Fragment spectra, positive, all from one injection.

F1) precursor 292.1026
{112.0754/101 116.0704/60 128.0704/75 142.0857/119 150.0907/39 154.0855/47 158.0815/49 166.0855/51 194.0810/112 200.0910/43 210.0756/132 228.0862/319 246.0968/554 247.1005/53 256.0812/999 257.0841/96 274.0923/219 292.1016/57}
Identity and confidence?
Main product ions: 256.0812 C11H14NO6+, 246.0968 C10H16NO6+, 228.0862 C10H14NO5+. Composition C11H18NO8+; not identified further. Class: Carboxylic acids and derivatives. Elutes at 16 s.

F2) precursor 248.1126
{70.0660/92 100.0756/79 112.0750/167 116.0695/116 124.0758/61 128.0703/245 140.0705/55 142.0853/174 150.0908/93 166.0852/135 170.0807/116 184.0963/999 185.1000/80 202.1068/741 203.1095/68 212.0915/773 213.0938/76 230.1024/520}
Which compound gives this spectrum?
Fragment formulas: 230.1024 C10H16NO5+, 212.0915 C10H14NO4+, 202.1068 C9H16NO4+, 184.0963 C9H14NO3+, 142.0853 C7H12NO2+, 128.0703 C6H10NO2+. Composition C10H18NO6+; not identified further. Elutes at 18 s.

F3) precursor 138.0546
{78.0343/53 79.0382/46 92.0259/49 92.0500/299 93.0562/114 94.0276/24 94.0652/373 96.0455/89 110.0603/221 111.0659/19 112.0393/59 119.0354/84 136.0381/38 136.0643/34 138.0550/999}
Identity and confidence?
Peaks explained: 112.0393 C5H6NO2+, 110.0603 C6H8NO+, 94.0652 C6H8N+, 92.0500 C6H6N+. Composition C7H8NO2+; not identified further. Class: Pyridines and derivatives. Elutes at 18 s.

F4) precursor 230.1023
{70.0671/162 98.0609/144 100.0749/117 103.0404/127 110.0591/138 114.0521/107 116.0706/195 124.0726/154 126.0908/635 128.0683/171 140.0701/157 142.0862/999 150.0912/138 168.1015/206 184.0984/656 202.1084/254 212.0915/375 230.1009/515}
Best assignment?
Main product ions: 212.0915 C10H14NO4+, 202.1084 C9H16NO4+, 142.0862 C7H12NO2+, 126.0908 C7H12NO+. Composition C10H16NO5+; not identified further. Class: Carboxylic acids and derivatives. Possibly an in-source product of F2. Elutes at 21 s.

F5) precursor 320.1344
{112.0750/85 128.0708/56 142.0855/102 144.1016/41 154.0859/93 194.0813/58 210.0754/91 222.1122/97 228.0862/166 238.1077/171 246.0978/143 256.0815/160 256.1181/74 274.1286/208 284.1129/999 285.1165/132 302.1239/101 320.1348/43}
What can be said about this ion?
Peaks explained: 284.1129 C13H18NO6+, 274.1286 C12H20NO6+. Composition C13H22NO8+; not identified further. Elutes at 23 s.

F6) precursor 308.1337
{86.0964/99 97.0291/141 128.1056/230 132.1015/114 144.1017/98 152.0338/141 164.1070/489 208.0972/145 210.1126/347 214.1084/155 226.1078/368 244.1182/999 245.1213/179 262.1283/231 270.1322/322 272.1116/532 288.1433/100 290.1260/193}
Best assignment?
Fragments: 272.1116 C12H18NO6+, 244.1182 C11H18NO5+, 226.1078 C11H16NO4+, 164.1070 C10H14NO+. Likely formula C12H21NO8 ([M+H]+, ion C12H22NO8+). Class: Carboxylic acids and derivatives. Elutes at 24 s.
Structure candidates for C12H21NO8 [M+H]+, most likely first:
CC(C)CC(NC(=O)C1OC(O)C(O)C(O)C1O)C(=O)O (in silico): 17%
CC(C)CC(NC(=O)C(O)C(O)C(O)C(O)C=O)C(=O)O (in silico): 4%
other: 79%

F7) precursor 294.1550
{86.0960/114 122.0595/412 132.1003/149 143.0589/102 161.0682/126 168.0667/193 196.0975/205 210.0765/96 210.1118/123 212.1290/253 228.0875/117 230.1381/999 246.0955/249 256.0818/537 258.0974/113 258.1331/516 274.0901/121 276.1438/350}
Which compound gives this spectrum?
Fragments: 276.1438 C12H22NO6+, 258.1331 C12H20NO5+, 246.0955 C10H16NO6+, 230.1381 C11H20NO4+, 212.1290 C11H18NO3+, 122.0595 C7H8NO+. Likely formula C12H23NO7 ([M+H]+, ion C12H24NO7+). Class: Carboxylic acids and derivatives. Elutes at 25 s.

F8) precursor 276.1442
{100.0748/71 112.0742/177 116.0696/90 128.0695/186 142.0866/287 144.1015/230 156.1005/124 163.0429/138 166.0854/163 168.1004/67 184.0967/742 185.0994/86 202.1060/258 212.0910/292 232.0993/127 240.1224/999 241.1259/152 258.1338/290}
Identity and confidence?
Fragment formulas: 240.1224 C12H18NO4+, 212.0910 C10H14NO4+, 184.0967 C9H14NO3+. Composition C12H22NO6+; not identified further. Elutes at 26 s.

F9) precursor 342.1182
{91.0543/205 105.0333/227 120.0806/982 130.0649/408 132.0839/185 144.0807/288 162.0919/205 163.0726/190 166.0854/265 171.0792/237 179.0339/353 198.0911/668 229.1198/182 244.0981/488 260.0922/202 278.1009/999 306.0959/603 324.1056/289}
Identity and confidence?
Assigned ions: 306.0959 C15H16NO6+, 278.1009 C14H16NO5+, 198.0911 C13H12NO+, 120.0806 C8H10N+. Likely formula C15H19NO8 ([M+H]+, ion C15H20NO8+). Elutes at 29 s.
Structure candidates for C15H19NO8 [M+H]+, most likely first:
O=C(O)C(Cc1ccccc1)NCC(=O)C(O)C(O)C(O)C(=O)O: 13%
O=C(O)C(Cc1ccccc1)NC(=O)C1OC(O)C(O)C(O)C1O (in silico): 11%
other: 76%

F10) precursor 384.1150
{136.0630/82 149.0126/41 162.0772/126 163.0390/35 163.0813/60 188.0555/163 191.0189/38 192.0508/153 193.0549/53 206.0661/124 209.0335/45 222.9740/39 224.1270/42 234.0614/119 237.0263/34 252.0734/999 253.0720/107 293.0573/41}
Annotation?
Neutral formula C14H17N5O8 ([M+H]+); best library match S-N6-succinyladenosine, SMILES C(=O)(O)CC(Nc1ncnc2c1ncn2C1OC(CO)C(O)C1O)C(=O)O. Regioisomers cannot be ruled out by MS2. (Nucleosides, nucleotides, and analogues / Purine nucleosides). Elutes at 40 s.

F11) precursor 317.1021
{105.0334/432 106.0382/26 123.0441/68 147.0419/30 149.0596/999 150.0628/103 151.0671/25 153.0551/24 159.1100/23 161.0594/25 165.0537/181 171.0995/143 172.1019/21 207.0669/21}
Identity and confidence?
Main product ions: 165.0537 C9H9O3+, 149.0596 C9H9O2+, 123.0441 C7H7O2+, 105.0334 C7H5O+. Composition C17H17O6+; not identified further. Elutes at 125 s.

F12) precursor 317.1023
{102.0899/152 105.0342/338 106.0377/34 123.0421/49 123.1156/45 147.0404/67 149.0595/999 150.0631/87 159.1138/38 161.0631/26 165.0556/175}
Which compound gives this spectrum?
Fragment formulas: 165.0556 C9H9O3+, 149.0595 C9H9O2+, 105.0342 C7H5O+. Composition C17H17O6+; not identified further. Elutes at 158 s.

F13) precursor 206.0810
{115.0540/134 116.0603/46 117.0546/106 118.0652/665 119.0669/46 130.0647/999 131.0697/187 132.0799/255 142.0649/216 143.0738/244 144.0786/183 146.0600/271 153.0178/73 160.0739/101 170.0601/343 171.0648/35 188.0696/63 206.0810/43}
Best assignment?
Peaks explained: 170.0601 C11H8NO+, 130.0647 C9H8N+, 118.0652 C8H8N+. Level 2: Indolelactic acid | C11H11NO3 | [M+H]+ | O=C(O)C(O)Cc1c[nH]c2ccccc12. Belongs to Organoheterocyclic compounds > Indoles and derivatives. Elutes at 195 s.

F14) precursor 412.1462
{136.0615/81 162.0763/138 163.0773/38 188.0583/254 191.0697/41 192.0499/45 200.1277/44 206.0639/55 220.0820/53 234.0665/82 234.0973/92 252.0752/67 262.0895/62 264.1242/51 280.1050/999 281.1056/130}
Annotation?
Assigned ions: 252.0752 C14H10N3O2+, 136.0615 C5H6N5+. Likely formula C16H21N5O8 ([M+H]+, ion C16H22N5O8+). Class: Purine nucleosides. Elutes at 201 s.
Structure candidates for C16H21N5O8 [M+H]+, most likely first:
CCOC(=O)CC(Nc1ncnc2c1ncn2C1OC(CO)C(O)C1O)C(=O)O (in silico): 17%
CCOC(=O)C(CC(=O)O)Nc1ncnc2c1ncn2C1OC(CO)C(O)C1O (in silico): 5%
other: 78%

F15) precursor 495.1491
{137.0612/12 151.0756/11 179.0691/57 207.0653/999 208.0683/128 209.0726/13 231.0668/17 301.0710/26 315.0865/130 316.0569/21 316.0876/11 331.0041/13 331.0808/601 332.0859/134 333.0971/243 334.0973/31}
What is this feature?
Fragment formulas: 333.0971 C17H17O7+, 331.0808 C17H15O7+, 207.0653 C11H11O4+. Likely formula C23H26O12 ([M+H]+, ion C23H27O12+). Elutes at 209 s.
Structure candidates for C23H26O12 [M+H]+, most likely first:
Peruvianoside II, COc1cc(C2CC(=O)c3c(cc(O)cc3OC3OC(CO)C(O)C(O)C3O)O2)cc(OC)c1O: 7%
COc1cc(C2CC(=O)c3c(O)cc(OC4OC(CO)C(O)C(O)C4O)cc3O2)cc(OC)c1O: 5%
other: 88%

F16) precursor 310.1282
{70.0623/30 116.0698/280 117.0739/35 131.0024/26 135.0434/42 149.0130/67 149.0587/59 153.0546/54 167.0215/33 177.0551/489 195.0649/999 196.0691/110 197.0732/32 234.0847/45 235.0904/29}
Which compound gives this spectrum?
Fragment formulas: 195.0649 C10H11O4+, 177.0551 C10H9O3+, 149.0587 C9H9O2+, 116.0698 C5H10NO2+. Likely formula C15H19NO6 ([M+H]+, ion C15H20NO6+). Class: Carboxylic acids and derivatives. Elutes at 212 s.

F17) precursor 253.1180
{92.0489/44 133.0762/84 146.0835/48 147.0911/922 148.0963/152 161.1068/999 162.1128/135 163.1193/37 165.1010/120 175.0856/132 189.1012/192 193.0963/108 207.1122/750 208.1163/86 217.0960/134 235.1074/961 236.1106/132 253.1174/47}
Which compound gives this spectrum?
Fragments: 235.1074 C12H15N2O3+, 161.1068 C10H13N2+. Likely formula C12H16N2O4 ([M+H]+, ion C12H17N2O4+). Elutes at 215 s.
Structure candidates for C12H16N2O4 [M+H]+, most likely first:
3-ethyl-2,5-pyrazinedipropanoic acid, CCc1nc(CCC(=O)O)cnc1CCC(=O)O: 43%
Cc1nc(CCC(=O)O)c(C)nc1CCC(=O)O: 11%
O=C(O)CCCc1cnc(CCCC(=O)O)cn1 (in silico): 3%
other: 43%

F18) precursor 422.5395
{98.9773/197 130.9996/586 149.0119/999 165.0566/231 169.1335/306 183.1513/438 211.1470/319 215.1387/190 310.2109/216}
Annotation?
Unknown. Elutes at 219 s.

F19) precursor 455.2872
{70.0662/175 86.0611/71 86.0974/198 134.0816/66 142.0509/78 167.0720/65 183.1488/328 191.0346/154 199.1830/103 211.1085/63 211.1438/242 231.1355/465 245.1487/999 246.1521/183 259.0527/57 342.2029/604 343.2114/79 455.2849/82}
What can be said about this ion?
Assigned ions: 342.2029 C16H28N3O5+, 245.1487 C11H21N2O4+, 211.1438 C11H19N2O2+, 183.1488 C10H19N2O+. Likely formula C22H38N4O6 ([M+H]+, ion C22H39N4O6+). Elutes at 222 s.

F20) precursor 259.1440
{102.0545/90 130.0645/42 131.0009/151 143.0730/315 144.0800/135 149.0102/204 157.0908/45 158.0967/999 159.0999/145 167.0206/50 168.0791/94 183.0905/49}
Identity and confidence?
Main product ions: 183.0905 C12H11N2+, 158.0967 C11H12N+, 144.0800 C10H10N+, 102.0545 C4H8NO2+. Likely formula C15H18N2O2 ([M+H]+, ion C15H19N2O2+). Elutes at 243 s.
Structure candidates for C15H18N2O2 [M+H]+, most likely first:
CCOC(=O)C1Cc2c([nH]c3ccccc23)C(C)N1: 41%
CCOC(=O)C1NCc2[nH]c3ccccc3c2C1C: 10%
CCOC(=O)C1Cc2c[nH]c3cccc(c23)C(C)N1 (in silico): 3%
other: 46%

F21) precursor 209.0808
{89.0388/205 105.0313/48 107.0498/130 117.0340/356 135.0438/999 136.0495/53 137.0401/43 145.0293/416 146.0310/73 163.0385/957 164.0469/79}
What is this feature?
Fragments: 163.0385 C9H7O3+, 145.0293 C9H5O2+, 135.0438 C8H7O2+, 117.0340 C8H5O+. Level 3: C11H12O4 | [M+H]+ | Ethyl caffeate or isomer | CCOC(=O)C=Cc1ccc(O)c(O)c1. Compound class: Phenylpropanoids and polyketides > Cinnamic acids and derivatives. Elutes at 276 s.

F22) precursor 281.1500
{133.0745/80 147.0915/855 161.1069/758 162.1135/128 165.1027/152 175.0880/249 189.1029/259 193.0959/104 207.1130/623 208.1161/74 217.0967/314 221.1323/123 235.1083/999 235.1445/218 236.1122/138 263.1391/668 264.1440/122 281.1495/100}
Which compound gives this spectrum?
Assigned ions: 263.1391 C14H19N2O3+, 235.1083 C12H15N2O3+, 161.1069 C10H13N2+, 147.0915 C9H11N2+. Likely formula C14H20N2O4 ([M+H]+, ion C14H21N2O4+). Elutes at 282 s.

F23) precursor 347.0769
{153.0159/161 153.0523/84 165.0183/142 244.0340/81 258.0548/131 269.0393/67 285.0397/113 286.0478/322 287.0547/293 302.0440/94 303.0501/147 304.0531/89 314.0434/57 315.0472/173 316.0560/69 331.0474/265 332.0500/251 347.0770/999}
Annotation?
Main product ions: 315.0472 C16H11O7+, 303.0501 C15H11O7+, 287.0547 C15H11O6+, 285.0397 C15H9O6+, 165.0183 C8H5O4+. [M+H]+ of C17H14O8: Syringetin, COc1cc(-c2oc3cc(O)cc(O)c3c(=O)c2O)cc(OC)c1O, or an isomer much like it. Class: Flavonoids. Elutes at 301 s.
Structure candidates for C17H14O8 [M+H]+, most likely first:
Syringetin, COc1cc(-c2oc3cc(O)cc(O)c3c(=O)c2O)cc(OC)c1O: 14%
other: 86%

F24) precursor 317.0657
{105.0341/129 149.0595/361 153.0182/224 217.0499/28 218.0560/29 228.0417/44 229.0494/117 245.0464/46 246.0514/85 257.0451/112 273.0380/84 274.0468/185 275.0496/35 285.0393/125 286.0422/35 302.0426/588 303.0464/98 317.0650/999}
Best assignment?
Fragment formulas: 285.0393 C15H9O6+, 273.0380 C14H9O6+, 257.0451 C14H9O5+, 229.0494 C13H9O4+, 217.0499 C12H9O4+, 153.0182 C7H5O4+. Tentative: Isorhamnetin (C16H12O7, [M+H]+), COc1cc(-c2oc3cc(O)cc(O)c3c(=O)c2O)ccc1O, or a close isomer. The spectrum does not separate it from Tamarixetin (COc1ccc(-c2oc3cc(O)cc(O)c3c(=O)c2O)cc1O). Elutes at 304 s.

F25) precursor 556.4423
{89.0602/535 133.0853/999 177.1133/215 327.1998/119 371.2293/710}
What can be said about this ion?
Main product ions: 371.2293 C16H35O9+, 327.1998 C14H31O8+, 133.0853 C6H13O3+, 89.0602 C4H9O2+. Composition C28H62NO9+; not identified further. Class: Organooxygen compounds. Elutes at 465 s.

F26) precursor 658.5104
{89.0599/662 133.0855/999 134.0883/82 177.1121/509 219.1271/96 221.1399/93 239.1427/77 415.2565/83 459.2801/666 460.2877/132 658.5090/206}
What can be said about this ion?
Peaks explained: 459.2801 C20H43O11+, 177.1121 C8H17O4+, 133.0855 C6H13O3+, 89.0599 C4H9O2+. Likely formula C33H68O11 ([M+NH4]+, ion C33H72NO11+). Class: Organooxygen compounds. Elutes at 485 s.
Structure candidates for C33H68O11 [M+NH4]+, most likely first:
CCCCCCCCCCCC(C)OCCOCCOCCOCCOCCOCCOCCOCCOCCOCCO: 13%
C13-Alcohol-10-ethoxylate, CCCCCCCCCCCCCOCCOCCOCCOCCOCCOCCOCCOCCOCCOCCO: 11%
other: 76%

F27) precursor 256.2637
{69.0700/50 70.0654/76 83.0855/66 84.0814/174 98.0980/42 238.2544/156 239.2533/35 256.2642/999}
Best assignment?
Main product ions: 238.2544 C16H32N+, 84.0814 C5H10N+. Likely formula C16H33NO ([M+H]+, ion C16H34NO+). Elutes at 551 s.

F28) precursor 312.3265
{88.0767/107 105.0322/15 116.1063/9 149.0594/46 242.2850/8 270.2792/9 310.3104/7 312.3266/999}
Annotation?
Fragments: 270.2792 C17H36NO+, 242.2850 C16H36N+, 116.1063 C6H14NO+, 88.0767 C4H10NO+. Likely formula C20H41NO ([M+H]+, ion C20H42NO+). Elutes at 564 s.
Structure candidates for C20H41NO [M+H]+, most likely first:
N-hexadecylbutanamide, CCCCCCCCCCCCCCCCNC(=O)CCC: 6%
4-hexadecylmorpholine, CCCCCCCCCCCCCCCCN1CCOCC1: 4%
N-hexadecyl-2-methylpropanamide, CCCCCCCCCCCCCCCCNC(=O)C(C)C: 4%
other: 86%

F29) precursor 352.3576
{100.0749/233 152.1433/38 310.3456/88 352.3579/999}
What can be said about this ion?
Assigned ions: 310.3456 C21H44N+, 152.1433 C10H18N+, 100.0749 C5H10NO+. Composition C23H46NO+; not identified further. Elutes at 592 s.
Structure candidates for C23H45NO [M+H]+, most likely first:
4-octadecyliminopentan-2-one, CCCCCCCCCCCCCCCCCCN=C(C)CC(C)=O: 11%
other: 89%

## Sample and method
Source given for the study: food metagenome
Acquired on: maXis
Beverage category: syrah, red
Material: Lorimar 2013 Grenache, Syrah, 13.5% AV
Method: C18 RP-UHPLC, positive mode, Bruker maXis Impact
Extract: ethanol extraction
Data set: GFOP beverage
